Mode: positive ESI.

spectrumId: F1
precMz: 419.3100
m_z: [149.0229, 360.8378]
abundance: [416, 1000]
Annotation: Unassigned. Observed at 5029 s.

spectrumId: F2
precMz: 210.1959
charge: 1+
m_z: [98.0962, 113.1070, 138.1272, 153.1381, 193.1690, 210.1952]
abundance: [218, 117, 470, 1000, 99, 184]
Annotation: Likely formula C12H23N3 ([M+H]+, ion C12H24N3+). Observed at 4801 s.
Peak assignments: m/z 210.1952 C12H24N3+ (precursor); m/z 193.1690 C12H21N2+ (loss of NH3); m/z 153.1381 C9H17N2+ (loss of C3H7N); m/z 138.1272 C9H16N+ (loss of C3H8N2); m/z 113.1070 C6H13N2+ (loss of C6H11N); m/z 98.0962 C6H12N+

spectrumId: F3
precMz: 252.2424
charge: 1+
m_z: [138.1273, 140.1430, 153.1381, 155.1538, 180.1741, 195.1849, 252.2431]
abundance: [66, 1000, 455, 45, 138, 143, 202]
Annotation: Likely formula C15H29N3 ([M+H]+, ion C15H30N3+). Observed at 4786 s.
Peak assignments: m/z 252.2431 C15H30N3+ (precursor); m/z 195.1849 C12H23N2+ (loss of C3H7N); m/z 180.1741 C12H22N+ (loss of C3H8N2); m/z 155.1538 C9H19N2+ (loss of C6H11N); m/z 153.1381 C9H17N2+ (loss of C6H13N); m/z 140.1430 C9H18N+; m/z 138.1273 C9H16N+

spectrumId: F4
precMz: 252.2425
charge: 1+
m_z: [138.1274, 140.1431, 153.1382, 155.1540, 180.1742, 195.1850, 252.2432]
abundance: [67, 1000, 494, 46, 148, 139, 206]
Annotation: Likely formula C15H29N3 ([M+H]+, ion C15H30N3+). Observed at 4930 s.
Peak assignments: m/z 252.2432 C15H30N3+ (precursor); m/z 195.1850 C12H23N2+ (loss of C3H7N); m/z 180.1742 C12H22N+ (loss of C3H8N2); m/z 155.1540 C9H19N2+ (loss of C6H11N); m/z 153.1382 C9H17N2+ (loss of C6H13N); m/z 140.1431 C9H18N+; m/z 138.1274 C9H16N+

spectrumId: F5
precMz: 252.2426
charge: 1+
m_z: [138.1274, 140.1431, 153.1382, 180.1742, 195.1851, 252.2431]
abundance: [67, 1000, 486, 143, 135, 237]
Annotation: Likely formula C15H29N3 ([M+H]+, ion C15H30N3+). Observed at 4699 s.
Peak assignments: m/z 252.2431 C15H30N3+ (precursor); m/z 195.1851 C12H23N2+ (loss of C3H7N); m/z 180.1742 C12H22N+ (loss of C3H8N2); m/z 153.1382 C9H17N2+ (loss of C6H13N); m/z 140.1431 C9H18N+; m/z 138.1274 C9H16N+

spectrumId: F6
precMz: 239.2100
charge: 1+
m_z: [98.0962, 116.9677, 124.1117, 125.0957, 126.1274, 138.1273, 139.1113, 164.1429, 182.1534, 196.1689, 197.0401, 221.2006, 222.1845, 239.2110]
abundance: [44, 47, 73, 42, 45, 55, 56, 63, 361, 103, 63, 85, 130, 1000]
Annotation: Ion formula C14H27N2O+; adduct and structure open. Observed at 4845 s.
Peak assignments: m/z 239.2110 C14H27N2O+ (precursor); m/z 222.1845 C14H24NO+ (loss of NH3); m/z 221.2006 C14H25N2+ (loss of H2O); m/z 196.1689 C12H22NO+ (loss of C2H5N); m/z 182.1534 C11H20NO+ (loss of C3H7N); m/z 164.1429 C11H18N+ (loss of C3H9NO); m/z 139.1113 C9H15O+; m/z 138.1273 C9H16N+; m/z 126.1274 C8H16N+; m/z 125.0957 C8H13O+; m/z 124.1117 C8H14N+; m/z 98.0962 C6H12N+

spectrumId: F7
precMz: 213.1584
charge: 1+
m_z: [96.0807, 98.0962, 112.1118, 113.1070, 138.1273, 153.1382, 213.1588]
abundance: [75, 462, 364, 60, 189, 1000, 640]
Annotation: Likely formula C11H20N2O2 ([M+H]+, ion C11H21N2O2+). Observed at 5045 s.
Peak assignments: m/z 213.1588 C11H21N2O2+ (precursor); m/z 153.1382 C9H17N2+ (loss of C2H4O2); m/z 138.1273 C9H16N+ (loss of C2H5NO2); m/z 113.1070 C6H13N2+; m/z 112.1118 C7H14N+; m/z 98.0962 C6H12N+; m/z 96.0807 C6H10N+

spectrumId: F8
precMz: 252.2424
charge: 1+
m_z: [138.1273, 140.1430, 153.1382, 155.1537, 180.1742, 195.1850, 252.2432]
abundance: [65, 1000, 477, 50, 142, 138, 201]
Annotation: Likely formula C15H29N3 ([M+H]+, ion C15H30N3+). Observed at 4997 s.
Peak assignments: m/z 252.2432 C15H30N3+ (precursor); m/z 195.1850 C12H23N2+ (loss of C3H7N); m/z 180.1742 C12H22N+ (loss of C3H8N2); m/z 155.1537 C9H19N2+ (loss of C6H11N); m/z 153.1382 C9H17N2+ (loss of C6H13N); m/z 140.1430 C9H18N+; m/z 138.1273 C9H16N+

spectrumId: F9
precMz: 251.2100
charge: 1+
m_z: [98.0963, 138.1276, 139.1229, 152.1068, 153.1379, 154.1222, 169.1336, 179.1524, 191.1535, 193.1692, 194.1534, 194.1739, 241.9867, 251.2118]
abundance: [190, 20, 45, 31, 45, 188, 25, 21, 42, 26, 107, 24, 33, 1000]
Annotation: Formula C15H26N2O ([M+H]+), rings plus double bonds: 4. No structure assigned. Observed at 5006 s.
Peak assignments: m/z 251.2118 C15H27N2O+ (precursor); m/z 194.1534 C12H20NO+ (loss of C3H7N); m/z 193.1692 C12H21N2+ (loss of C3H6O); m/z 191.1535 C12H19N2+ (loss of C3H8O); m/z 169.1336 C9H17N2O+ (loss of C6H10); m/z 154.1222 C9H16NO+ (loss of C6H11N); m/z 153.1379 C9H17N2+ (loss of C6H10O); m/z 152.1068 C9H14NO+ (loss of C6H13N); m/z 139.1229 C8H15N2+; m/z 138.1276 C9H16N+; m/z 98.0963 C6H12N+

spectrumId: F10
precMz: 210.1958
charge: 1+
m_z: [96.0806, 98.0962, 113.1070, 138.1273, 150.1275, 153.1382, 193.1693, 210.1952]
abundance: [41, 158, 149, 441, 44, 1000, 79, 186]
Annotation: Likely formula C12H23N3 ([M+H]+, ion C12H24N3+). Observed at 5059 s.
Peak assignments: m/z 210.1952 C12H24N3+ (precursor); m/z 193.1693 C12H21N2+ (loss of NH3); m/z 153.1382 C9H17N2+ (loss of C3H7N); m/z 150.1275 C10H16N+ (loss of C2H8N2); m/z 138.1273 C9H16N+ (loss of C3H8N2); m/z 113.1070 C6H13N2+ (loss of C6H11N); m/z 98.0962 C6H12N+; m/z 96.0806 C6H10N+

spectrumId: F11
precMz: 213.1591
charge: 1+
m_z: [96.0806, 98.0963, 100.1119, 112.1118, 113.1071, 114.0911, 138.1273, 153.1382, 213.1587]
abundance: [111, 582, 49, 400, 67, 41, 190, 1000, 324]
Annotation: Likely formula C11H20N2O2 ([M+H]+, ion C11H21N2O2+). Observed at 4722 s.
Peak assignments: m/z 213.1587 C11H21N2O2+ (precursor); m/z 153.1382 C9H17N2+ (loss of C2H4O2); m/z 138.1273 C9H16N+ (loss of C2H5NO2); m/z 114.0911 C6H12NO+ (loss of C5H9NO); m/z 113.1071 C6H13N2+; m/z 112.1118 C7H14N+; m/z 100.1119 C6H14N+; m/z 98.0963 C6H12N+; m/z 96.0806 C6H10N+

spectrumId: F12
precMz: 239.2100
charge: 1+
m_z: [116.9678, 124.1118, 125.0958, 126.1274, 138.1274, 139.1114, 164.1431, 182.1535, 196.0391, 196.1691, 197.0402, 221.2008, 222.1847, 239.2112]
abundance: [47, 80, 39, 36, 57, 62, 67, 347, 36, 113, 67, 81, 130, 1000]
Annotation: Ion formula C14H27N2O+; adduct and structure open. Observed at 4973 s.
Peak assignments: m/z 239.2112 C14H27N2O+ (precursor); m/z 222.1847 C14H24NO+ (loss of NH3); m/z 221.2008 C14H25N2+ (loss of H2O); m/z 196.1691 C12H22NO+ (loss of C2H5N); m/z 182.1535 C11H20NO+ (loss of C3H7N); m/z 164.1431 C11H18N+ (loss of C3H9NO); m/z 139.1114 C9H15O+; m/z 138.1274 C9H16N+; m/z 126.1274 C8H16N+; m/z 125.0958 C8H13O+; m/z 124.1118 C8H14N+

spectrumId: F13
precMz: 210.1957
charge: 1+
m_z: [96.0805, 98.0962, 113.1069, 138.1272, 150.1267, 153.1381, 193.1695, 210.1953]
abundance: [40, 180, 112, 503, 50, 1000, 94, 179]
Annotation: Likely formula C12H23N3 ([M+H]+, ion C12H24N3+). Observed at 4929 s.
Peak assignments: m/z 210.1953 C12H24N3+ (precursor); m/z 193.1695 C12H21N2+ (loss of NH3); m/z 153.1381 C9H17N2+ (loss of C3H7N); m/z 150.1267 C10H16N+ (loss of C2H8N2); m/z 138.1272 C9H16N+ (loss of C3H8N2); m/z 113.1069 C6H13N2+ (loss of C6H11N); m/z 98.0962 C6H12N+; m/z 96.0805 C6H10N+

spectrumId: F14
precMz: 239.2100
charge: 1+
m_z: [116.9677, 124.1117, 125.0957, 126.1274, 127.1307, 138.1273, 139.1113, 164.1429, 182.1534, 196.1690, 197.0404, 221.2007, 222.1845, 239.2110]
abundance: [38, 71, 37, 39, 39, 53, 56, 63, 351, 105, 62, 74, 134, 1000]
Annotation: Ion formula C14H27N2O+; adduct and structure open. Observed at 4659 s.
Peak assignments: m/z 239.2110 C14H27N2O+ (precursor); m/z 222.1845 C14H24NO+ (loss of NH3); m/z 221.2007 C14H25N2+ (loss of H2O); m/z 196.1690 C12H22NO+ (loss of C2H5N); m/z 182.1534 C11H20NO+ (loss of C3H7N); m/z 164.1429 C11H18N+ (loss of C3H9NO); m/z 139.1113 C9H15O+; m/z 138.1273 C9H16N+; m/z 126.1274 C8H16N+; m/z 125.0957 C8H13O+; m/z 124.1117 C8H14N+

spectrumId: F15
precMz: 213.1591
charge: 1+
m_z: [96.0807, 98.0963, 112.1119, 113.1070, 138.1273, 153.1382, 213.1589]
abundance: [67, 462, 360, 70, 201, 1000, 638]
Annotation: Likely formula C11H20N2O2 ([M+H]+, ion C11H21N2O2+). Observed at 4830 s.
Peak assignments: m/z 213.1589 C11H21N2O2+ (precursor); m/z 153.1382 C9H17N2+ (loss of C2H4O2); m/z 138.1273 C9H16N+ (loss of C2H5NO2); m/z 113.1070 C6H13N2+; m/z 112.1119 C7H14N+; m/z 98.0963 C6H12N+; m/z 96.0807 C6H10N+

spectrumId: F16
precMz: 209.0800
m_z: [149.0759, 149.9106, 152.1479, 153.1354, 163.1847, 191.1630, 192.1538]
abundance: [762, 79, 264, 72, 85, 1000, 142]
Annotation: Unknown. Observed at 4864 s.

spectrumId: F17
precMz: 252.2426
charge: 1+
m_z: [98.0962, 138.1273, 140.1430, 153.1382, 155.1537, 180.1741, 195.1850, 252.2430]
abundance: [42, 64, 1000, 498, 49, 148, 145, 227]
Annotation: Likely formula C15H29N3 ([M+H]+, ion C15H30N3+). Observed at 4854 s.
Peak assignments: m/z 252.2430 C15H30N3+ (precursor); m/z 195.1850 C12H23N2+ (loss of C3H7N); m/z 180.1741 C12H22N+ (loss of C3H8N2); m/z 155.1537 C9H19N2+ (loss of C6H11N); m/z 153.1382 C9H17N2+ (loss of C6H13N); m/z 140.1430 C9H18N+; m/z 138.1273 C9H16N+; m/z 98.0962 C6H12N+

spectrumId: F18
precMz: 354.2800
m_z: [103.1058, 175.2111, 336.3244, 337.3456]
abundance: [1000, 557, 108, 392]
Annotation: Unassigned. Observed at 4705 s.

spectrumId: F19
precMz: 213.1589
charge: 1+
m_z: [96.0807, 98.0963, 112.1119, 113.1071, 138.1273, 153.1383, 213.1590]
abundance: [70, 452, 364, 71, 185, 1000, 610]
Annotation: Likely formula C11H20N2O2 ([M+H]+, ion C11H21N2O2+). Observed at 4893 s.
Peak assignments: m/z 213.1590 C11H21N2O2+ (precursor); m/z 153.1383 C9H17N2+ (loss of C2H4O2); m/z 138.1273 C9H16N+ (loss of C2H5NO2); m/z 113.1071 C6H13N2+; m/z 112.1119 C7H14N+; m/z 98.0963 C6H12N+; m/z 96.0807 C6H10N+

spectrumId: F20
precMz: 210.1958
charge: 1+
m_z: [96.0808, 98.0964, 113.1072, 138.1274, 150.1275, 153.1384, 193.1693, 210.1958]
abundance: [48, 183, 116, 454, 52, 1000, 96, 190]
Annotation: Likely formula C12H23N3 ([M+H]+, ion C12H24N3+). Observed at 4739 s.
Peak assignments: m/z 210.1958 C12H24N3+ (precursor); m/z 193.1693 C12H21N2+ (loss of NH3); m/z 153.1384 C9H17N2+ (loss of C3H7N); m/z 150.1275 C10H16N+ (loss of C2H8N2); m/z 138.1274 C9H16N+ (loss of C3H8N2); m/z 113.1072 C6H13N2+ (loss of C6H11N); m/z 98.0964 C6H12N+; m/z 96.0808 C6H10N+

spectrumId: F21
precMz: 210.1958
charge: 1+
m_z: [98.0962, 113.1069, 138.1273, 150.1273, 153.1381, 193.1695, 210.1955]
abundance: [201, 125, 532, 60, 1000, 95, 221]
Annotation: Likely formula C12H23N3 ([M+H]+, ion C12H24N3+). Observed at 4862 s.
Peak assignments: m/z 210.1955 C12H24N3+ (precursor); m/z 193.1695 C12H21N2+ (loss of NH3); m/z 153.1381 C9H17N2+ (loss of C3H7N); m/z 150.1273 C10H16N+ (loss of C2H8N2); m/z 138.1273 C9H16N+ (loss of C3H8N2); m/z 113.1069 C6H13N2+ (loss of C6H11N); m/z 98.0962 C6H12N+

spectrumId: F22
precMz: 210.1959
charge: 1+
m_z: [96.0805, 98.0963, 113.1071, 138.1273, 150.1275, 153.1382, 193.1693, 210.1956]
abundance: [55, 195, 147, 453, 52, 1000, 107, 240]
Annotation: Likely formula C12H23N3 ([M+H]+, ion C12H24N3+). Observed at 4677 s.
Peak assignments: m/z 210.1956 C12H24N3+ (precursor); m/z 193.1693 C12H21N2+ (loss of NH3); m/z 153.1382 C9H17N2+ (loss of C3H7N); m/z 150.1275 C10H16N+ (loss of C2H8N2); m/z 138.1273 C9H16N+ (loss of C3H8N2); m/z 113.1071 C6H13N2+ (loss of C6H11N); m/z 98.0963 C6H12N+; m/z 96.0805 C6H10N+

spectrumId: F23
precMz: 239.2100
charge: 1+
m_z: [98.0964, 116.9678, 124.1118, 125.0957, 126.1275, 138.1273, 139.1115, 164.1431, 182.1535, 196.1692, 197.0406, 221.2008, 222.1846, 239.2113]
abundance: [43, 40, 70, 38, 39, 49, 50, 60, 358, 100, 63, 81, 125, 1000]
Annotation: Ion formula C14H27N2O+; adduct and structure open. Observed at 4722 s.
Peak assignments: m/z 239.2113 C14H27N2O+ (precursor); m/z 222.1846 C14H24NO+ (loss of NH3); m/z 221.2008 C14H25N2+ (loss of H2O); m/z 196.1692 C12H22NO+ (loss of C2H5N); m/z 182.1535 C11H20NO+ (loss of C3H7N); m/z 164.1431 C11H18N+ (loss of C3H9NO); m/z 139.1115 C9H15O+; m/z 138.1273 C9H16N+; m/z 126.1275 C8H16N+; m/z 125.0957 C8H13O+; m/z 124.1118 C8H14N+; m/z 98.0964 C6H12N+

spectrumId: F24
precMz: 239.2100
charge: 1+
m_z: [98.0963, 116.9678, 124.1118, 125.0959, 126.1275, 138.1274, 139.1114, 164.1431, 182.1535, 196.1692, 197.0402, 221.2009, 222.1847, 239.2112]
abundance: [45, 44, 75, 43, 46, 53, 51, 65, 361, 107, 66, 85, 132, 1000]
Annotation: Ion formula C14H27N2O+; adduct and structure open. Observed at 4783 s.
Peak assignments: m/z 239.2112 C14H27N2O+ (precursor); m/z 222.1847 C14H24NO+ (loss of NH3); m/z 221.2009 C14H25N2+ (loss of H2O); m/z 196.1692 C12H22NO+ (loss of C2H5N); m/z 182.1535 C11H20NO+ (loss of C3H7N); m/z 164.1431 C11H18N+ (loss of C3H9NO); m/z 139.1114 C9H15O+; m/z 138.1274 C9H16N+; m/z 126.1275 C8H16N+; m/z 125.0959 C8H13O+; m/z 124.1118 C8H14N+; m/z 98.0963 C6H12N+

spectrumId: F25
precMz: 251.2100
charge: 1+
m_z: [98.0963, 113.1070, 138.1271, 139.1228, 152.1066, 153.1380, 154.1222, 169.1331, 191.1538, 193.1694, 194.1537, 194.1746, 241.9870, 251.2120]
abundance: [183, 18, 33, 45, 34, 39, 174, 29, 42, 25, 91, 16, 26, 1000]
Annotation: Level 4: C15H26N2O | [M+H]+. Observed at 4865 s.
Peak assignments: m/z 251.2120 C15H27N2O+ (precursor); m/z 194.1537 C12H20NO+ (loss of C3H7N); m/z 193.1694 C12H21N2+ (loss of C3H6O); m/z 191.1538 C12H19N2+ (loss of C3H8O); m/z 169.1331 C9H17N2O+ (loss of C6H10); m/z 154.1222 C9H16NO+ (loss of C6H11N); m/z 153.1380 C9H17N2+ (loss of C6H10O); m/z 152.1066 C9H14NO+ (loss of C6H13N); m/z 139.1228 C8H15N2+; m/z 138.1271 C9H16N+; m/z 113.1070 C6H13N2+; m/z 98.0963 C6H12N+

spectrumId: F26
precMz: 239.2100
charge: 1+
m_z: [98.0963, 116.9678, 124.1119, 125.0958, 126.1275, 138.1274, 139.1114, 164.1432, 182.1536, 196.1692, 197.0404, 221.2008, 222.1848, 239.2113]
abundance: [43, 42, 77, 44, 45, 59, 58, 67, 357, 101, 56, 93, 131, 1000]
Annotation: Ion formula C14H27N2O+; adduct and structure open. Observed at 4905 s.
Peak assignments: m/z 239.2113 C14H27N2O+ (precursor); m/z 222.1848 C14H24NO+ (loss of NH3); m/z 221.2008 C14H25N2+ (loss of H2O); m/z 196.1692 C12H22NO+ (loss of C2H5N); m/z 182.1536 C11H20NO+ (loss of C3H7N); m/z 164.1432 C11H18N+ (loss of C3H9NO); m/z 139.1114 C9H15O+; m/z 138.1274 C9H16N+; m/z 126.1275 C8H16N+; m/z 125.0958 C8H13O+; m/z 124.1119 C8H14N+; m/z 98.0963 C6H12N+

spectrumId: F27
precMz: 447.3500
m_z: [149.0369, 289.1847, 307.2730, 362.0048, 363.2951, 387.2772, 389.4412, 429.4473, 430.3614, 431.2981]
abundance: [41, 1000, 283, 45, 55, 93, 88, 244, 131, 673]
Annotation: No annotation. Observed at 4877 s.

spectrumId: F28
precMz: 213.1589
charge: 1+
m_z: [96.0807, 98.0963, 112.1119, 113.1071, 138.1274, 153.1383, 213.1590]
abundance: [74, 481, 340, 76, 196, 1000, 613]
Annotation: Likely formula C11H20N2O2 ([M+H]+, ion C11H21N2O2+). Observed at 4660 s.
Peak assignments: m/z 213.1590 C11H21N2O2+ (precursor); m/z 153.1383 C9H17N2+ (loss of C2H4O2); m/z 138.1274 C9H16N+ (loss of C2H5NO2); m/z 113.1071 C6H13N2+; m/z 112.1119 C7H14N+; m/z 98.0963 C6H12N+; m/z 96.0807 C6H10N+

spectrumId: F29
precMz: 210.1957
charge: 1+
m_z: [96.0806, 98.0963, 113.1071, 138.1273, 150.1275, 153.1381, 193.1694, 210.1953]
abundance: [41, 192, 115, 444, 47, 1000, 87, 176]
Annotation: Likely formula C12H23N3 ([M+H]+, ion C12H24N3+). Observed at 4996 s.
Peak assignments: m/z 210.1953 C12H24N3+ (precursor); m/z 193.1694 C12H21N2+ (loss of NH3); m/z 153.1381 C9H17N2+ (loss of C3H7N); m/z 150.1275 C10H16N+ (loss of C2H8N2); m/z 138.1273 C9H16N+ (loss of C3H8N2); m/z 113.1071 C6H13N2+ (loss of C6H11N); m/z 98.0963 C6H12N+; m/z 96.0806 C6H10N+

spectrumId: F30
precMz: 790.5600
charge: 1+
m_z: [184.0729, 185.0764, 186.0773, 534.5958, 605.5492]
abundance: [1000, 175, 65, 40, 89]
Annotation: Likely formula C42H80NO10P ([M+H]+, ion C42H81NO10P+). Class: Glycerophospholipids. Observed at 4821 s.
Peak assignments: m/z 605.5492 C39H73O4+; m/z 534.5958 C37H76N+; m/z 184.0729 C5H15NO4P+

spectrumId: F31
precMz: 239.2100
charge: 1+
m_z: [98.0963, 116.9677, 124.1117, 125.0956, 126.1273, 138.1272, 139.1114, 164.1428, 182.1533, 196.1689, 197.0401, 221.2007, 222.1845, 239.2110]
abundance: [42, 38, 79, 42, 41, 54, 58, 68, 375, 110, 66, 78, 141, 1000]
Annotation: Ion formula C14H27N2O+; adduct and structure open. Observed at 5033 s.
Peak assignments: m/z 239.2110 C14H27N2O+ (precursor); m/z 222.1845 C14H24NO+ (loss of NH3); m/z 221.2007 C14H25N2+ (loss of H2O); m/z 196.1689 C12H22NO+ (loss of C2H5N); m/z 182.1533 C11H20NO+ (loss of C3H7N); m/z 164.1428 C11H18N+ (loss of C3H9NO); m/z 139.1114 C9H15O+; m/z 138.1272 C9H16N+; m/z 126.1273 C8H16N+; m/z 125.0956 C8H13O+; m/z 124.1117 C8H14N+; m/z 98.0963 C6H12N+

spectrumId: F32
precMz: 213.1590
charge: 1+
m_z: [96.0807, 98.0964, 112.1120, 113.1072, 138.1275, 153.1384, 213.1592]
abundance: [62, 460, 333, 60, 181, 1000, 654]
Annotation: Likely formula C11H20N2O2 ([M+H]+, ion C11H21N2O2+). Observed at 4984 s.
Peak assignments: m/z 213.1592 C11H21N2O2+ (precursor); m/z 153.1384 C9H17N2+ (loss of C2H4O2); m/z 138.1275 C9H16N+ (loss of C2H5NO2); m/z 113.1072 C6H13N2+; m/z 112.1120 C7H14N+; m/z 98.0964 C6H12N+; m/z 96.0807 C6H10N+

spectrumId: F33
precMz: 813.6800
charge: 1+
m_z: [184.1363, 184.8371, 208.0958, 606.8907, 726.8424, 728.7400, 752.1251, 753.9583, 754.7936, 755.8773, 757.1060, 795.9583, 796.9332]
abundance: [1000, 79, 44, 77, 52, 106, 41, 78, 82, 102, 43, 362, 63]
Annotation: Unassigned. Observed at 4657 s.

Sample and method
Sample origin: Homo sapiens
MS platform: LTQ Orbitrap Velos
Material: primary human airway epithelial cells
Method: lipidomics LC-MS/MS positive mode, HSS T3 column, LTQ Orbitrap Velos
Time: 0 h
Treatment: mock infection
Title: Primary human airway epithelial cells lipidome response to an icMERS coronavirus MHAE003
